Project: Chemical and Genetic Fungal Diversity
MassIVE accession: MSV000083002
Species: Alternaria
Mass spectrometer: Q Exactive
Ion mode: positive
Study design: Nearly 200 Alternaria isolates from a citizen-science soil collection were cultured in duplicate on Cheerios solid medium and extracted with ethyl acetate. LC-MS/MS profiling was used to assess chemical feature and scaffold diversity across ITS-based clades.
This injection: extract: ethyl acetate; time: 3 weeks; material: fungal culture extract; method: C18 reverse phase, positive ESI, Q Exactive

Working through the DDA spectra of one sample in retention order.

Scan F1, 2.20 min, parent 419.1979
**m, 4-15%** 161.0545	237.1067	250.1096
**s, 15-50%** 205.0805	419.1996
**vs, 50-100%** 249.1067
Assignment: No confident match or formula.

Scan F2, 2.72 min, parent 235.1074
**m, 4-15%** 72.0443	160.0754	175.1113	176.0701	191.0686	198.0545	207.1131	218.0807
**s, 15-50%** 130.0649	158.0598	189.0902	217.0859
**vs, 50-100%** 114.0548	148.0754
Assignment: Ion C12H15N2O3+, likely [M+H]+ of C12H14N2O3; structure open. Estimated probability 0.75.
Fragment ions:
- 72.0443 C3H6NO+
- 114.0548 C5H8NO2+
- 130.0649 C9H8N+
- 148.0754 C9H10NO+
- 158.0598 C10H8NO+
- 160.0754 C10H10NO+
- 176.0701 C10H10NO2+
- 207.1131 C11H15N2O2+
- 218.0807 C12H12NO3+
Candidates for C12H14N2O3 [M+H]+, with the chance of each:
- N-[3-(2-formamidophenyl)-3-oxopropyl]acetamide, CC(=O)NCCC(=O)c1ccccc1NC=O: 0.38
- something else: 0.62

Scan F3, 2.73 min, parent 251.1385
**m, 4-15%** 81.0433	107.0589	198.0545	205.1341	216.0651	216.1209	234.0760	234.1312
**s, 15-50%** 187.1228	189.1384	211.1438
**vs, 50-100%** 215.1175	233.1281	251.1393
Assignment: Ion C13H19N2O3+, likely [M+H]+ of C13H18N2O3; structure open. Estimated probability 0.82.
Fragment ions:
- 187.1228 C12H15N2+
- 189.1384 C12H17N2+
- 205.1341 C12H17N2O+
- 215.1175 C13H15N2O+
- 233.1281 C13H17N2O2+
- 251.1393 C13H19N2O3+ precursor

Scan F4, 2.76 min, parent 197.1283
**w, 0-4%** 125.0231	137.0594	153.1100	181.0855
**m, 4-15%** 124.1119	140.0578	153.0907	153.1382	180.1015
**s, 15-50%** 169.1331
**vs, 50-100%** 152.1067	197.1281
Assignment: The ion is C10H17N2O2+. Estimated probability 1.00.
Fragment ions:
- 124.1119 C8H14N+
- 137.0594 C8H9O2+
- 140.0578 C6H8N2O2+•
- 152.1067 C9H14NO+
- 153.0907 C9H13O2+
- 153.1382 C9H17N2+
- 169.1331 C9H17N2O+
- 180.1015 C10H14NO2+
- 197.1281 C10H17N2O2+ precursor

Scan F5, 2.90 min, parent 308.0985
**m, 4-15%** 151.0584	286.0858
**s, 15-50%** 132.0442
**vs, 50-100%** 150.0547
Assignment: Best ion formula, uncertain: C12H14N5O5+. Estimated probability 0.62.
Fragment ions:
- 132.0442 C8H6NO+
- 150.0547 C8H8NO2+

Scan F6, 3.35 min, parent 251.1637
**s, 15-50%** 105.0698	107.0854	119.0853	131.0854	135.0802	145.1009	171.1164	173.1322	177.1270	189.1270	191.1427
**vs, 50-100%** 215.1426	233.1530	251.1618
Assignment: Tentative: 6,7-bis(hydroxymethyl)-4,9a-dimethyl-2,7,8,9-tetrahydro-1H-benzo[7]annulen-3-one (C15H22O3, [M+H]+), CC1=C2C=C(CO)C(CO)CCC2(C)CCC1=O, or a close isomer. Compound class: Organic oxygen compounds / Organooxygen compounds.
Fragment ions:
- 105.0698 C8H9+
- 107.0854 C8H11+
- 119.0853 C9H11+
- 131.0854 C10H11+
- 135.0802 C9H11O+
- 145.1009 C11H13+
- 171.1164 C13H15+
- 173.1322 C13H17+
- 189.1270 C13H17O+
- 191.1427 C13H19O+
- 215.1426 C15H19O+
- 233.1530 C15H21O2+
- 251.1618 C15H23O3+ precursor

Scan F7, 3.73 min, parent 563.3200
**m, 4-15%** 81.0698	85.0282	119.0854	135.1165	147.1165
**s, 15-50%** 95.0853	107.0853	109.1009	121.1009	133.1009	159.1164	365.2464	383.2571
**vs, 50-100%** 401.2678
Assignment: Ion C31H47O9+, likely [M+H]+ of C31H46O9; structure open. Estimated probability 0.94.
Fragment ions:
- 81.0698 C6H9+
- 85.0282 C4H5O2+
- 95.0853 C7H11+
- 107.0853 C8H11+
- 109.1009 C8H13+
- 119.0854 C9H11+
- 133.1009 C10H13+
- 135.1165 C10H15+
- 147.1165 C11H15+
- 159.1164 C12H15+
- 365.2464 C25H33O2+
- 383.2571 C25H35O3+
- 401.2678 C25H37O4+

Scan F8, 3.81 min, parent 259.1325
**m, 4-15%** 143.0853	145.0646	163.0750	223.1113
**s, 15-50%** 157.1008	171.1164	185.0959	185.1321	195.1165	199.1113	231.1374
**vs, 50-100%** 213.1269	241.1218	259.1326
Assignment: Level 3: related to the [M+H-2H2O]+ ion of artemisinin, CC1CCC2C(C)C(=O)OC3OC4(C)CCC1C32OO4, with +C (+12.0000 Da). That gives C16H19O3+. Treat the relationship as a lead only.
Fragment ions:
- 143.0853 C11H11+
- 145.0646 C10H9O+
- 157.1008 C12H13+
- 163.0750 C10H11O2+
- 171.1164 C13H15+
- 185.0959 C13H13O+
- 185.1321 C14H17+
- 195.1165 C15H15+
- 199.1113 C14H15O+
- 213.1269 C15H17O+
- 223.1113 C16H15O+
- 231.1374 C15H19O2+
- 241.1218 C16H17O2+
- 259.1326 C16H19O3+ precursor
